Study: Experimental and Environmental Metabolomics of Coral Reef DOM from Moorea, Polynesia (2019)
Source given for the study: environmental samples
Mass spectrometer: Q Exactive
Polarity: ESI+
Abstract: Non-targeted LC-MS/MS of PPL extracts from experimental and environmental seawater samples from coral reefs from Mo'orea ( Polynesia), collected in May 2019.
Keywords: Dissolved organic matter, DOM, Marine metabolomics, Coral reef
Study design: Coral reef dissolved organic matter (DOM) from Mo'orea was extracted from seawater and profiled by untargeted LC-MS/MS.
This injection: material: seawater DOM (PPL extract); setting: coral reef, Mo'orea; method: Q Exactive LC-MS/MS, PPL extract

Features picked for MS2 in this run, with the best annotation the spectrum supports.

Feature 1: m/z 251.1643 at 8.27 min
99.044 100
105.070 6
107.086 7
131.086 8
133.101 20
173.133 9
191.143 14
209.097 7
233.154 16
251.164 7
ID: Ion formula C15H23O3+; adduct and structure open.

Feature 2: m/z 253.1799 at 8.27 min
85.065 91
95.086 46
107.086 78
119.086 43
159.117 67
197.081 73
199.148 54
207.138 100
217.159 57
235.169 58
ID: Ion formula C15H25O3+; adduct and structure open.

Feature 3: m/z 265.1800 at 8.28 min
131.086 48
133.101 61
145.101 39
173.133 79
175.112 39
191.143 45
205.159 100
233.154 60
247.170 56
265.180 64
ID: Level 3: related to the [M+H-2H2O]+ ion of a known compound, COC(=O)C1=CC(O)C23OOC1CC2(C)CCC3C(C)C, with +H4 (+4.0313 Da). That gives C16H25O3+. The formula is firmer than the structure.

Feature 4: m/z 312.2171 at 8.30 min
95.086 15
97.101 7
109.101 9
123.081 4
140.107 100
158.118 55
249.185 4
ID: Likely formula C17H29NO4 ([M+H]+, ion C17H30NO4+).

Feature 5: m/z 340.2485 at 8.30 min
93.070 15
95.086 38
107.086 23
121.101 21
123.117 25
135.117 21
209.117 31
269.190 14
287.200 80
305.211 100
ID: Ion formula C19H34NO4+; adduct and structure open.

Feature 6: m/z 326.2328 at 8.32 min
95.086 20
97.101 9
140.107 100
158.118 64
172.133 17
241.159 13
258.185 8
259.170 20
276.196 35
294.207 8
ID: Ion formula C18H32NO4+; adduct and structure open.

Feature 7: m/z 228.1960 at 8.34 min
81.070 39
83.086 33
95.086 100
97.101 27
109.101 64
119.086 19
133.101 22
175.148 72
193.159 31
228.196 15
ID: Ion formula C13H26NO2+; adduct and structure open. Class: Fatty Acyls.

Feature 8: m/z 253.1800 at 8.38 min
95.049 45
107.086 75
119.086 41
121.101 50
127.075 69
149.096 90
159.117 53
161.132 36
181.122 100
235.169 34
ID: Likely formula C15H24O3 ([M+H]+, ion C15H25O3+).

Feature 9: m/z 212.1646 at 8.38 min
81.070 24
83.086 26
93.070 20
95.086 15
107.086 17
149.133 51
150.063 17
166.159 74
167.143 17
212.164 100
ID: Ion formula C12H22NO2+; adduct and structure open.

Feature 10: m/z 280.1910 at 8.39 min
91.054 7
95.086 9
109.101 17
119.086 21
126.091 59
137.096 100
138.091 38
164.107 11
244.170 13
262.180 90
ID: Ion formula C16H26NO3+; adduct and structure open.

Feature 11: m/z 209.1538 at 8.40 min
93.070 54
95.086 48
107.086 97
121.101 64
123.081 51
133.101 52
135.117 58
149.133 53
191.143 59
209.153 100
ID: Ion formula C13H21O2+; adduct and structure open.

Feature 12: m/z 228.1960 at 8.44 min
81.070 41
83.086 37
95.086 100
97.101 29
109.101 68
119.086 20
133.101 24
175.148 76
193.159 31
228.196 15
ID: Ion formula C13H26NO2+; adduct and structure open. Class: Fatty Acyls.

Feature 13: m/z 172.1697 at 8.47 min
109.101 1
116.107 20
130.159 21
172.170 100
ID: Likely formula C10H21NO ([M+H]+, ion C10H22NO+). Class: Carboxylic acids and derivatives.
Possible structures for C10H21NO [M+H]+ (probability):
  N,N-Dibutylacetamide, CCCCN(CCCC)C(C)=O, p=0.17
  something else, p=0.83

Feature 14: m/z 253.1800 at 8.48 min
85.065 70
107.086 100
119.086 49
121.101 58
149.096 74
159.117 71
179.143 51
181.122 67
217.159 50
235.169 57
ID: Ion formula C15H25O3+; adduct and structure open.

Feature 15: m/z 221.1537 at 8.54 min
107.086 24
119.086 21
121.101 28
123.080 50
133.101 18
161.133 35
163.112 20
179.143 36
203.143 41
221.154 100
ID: Ion formula C14H21O2+; adduct and structure open.

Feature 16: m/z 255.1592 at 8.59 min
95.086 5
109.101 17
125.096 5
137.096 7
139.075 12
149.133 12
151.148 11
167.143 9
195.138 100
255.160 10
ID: Ion formula C14H23O4+; adduct and structure open.

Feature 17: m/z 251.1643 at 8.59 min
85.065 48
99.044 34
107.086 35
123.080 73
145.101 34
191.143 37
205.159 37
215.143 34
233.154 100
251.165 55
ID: Likely formula C15H22O3 ([M+H]+, ion C15H23O3+).

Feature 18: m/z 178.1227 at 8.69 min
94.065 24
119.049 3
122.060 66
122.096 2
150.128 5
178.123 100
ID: Likely formula C11H15NO ([M+H]+, ion C11H16NO+). Class: Benzene and substituted derivatives.

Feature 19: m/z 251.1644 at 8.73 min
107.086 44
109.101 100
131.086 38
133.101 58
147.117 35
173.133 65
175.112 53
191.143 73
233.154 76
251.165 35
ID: Likely formula C15H22O3 ([M+H]+, ion C15H23O3+).

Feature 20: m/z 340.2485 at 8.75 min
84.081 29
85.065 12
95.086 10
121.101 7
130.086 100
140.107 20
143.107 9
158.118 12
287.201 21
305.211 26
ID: Ion formula C19H34NO4+; adduct and structure open.
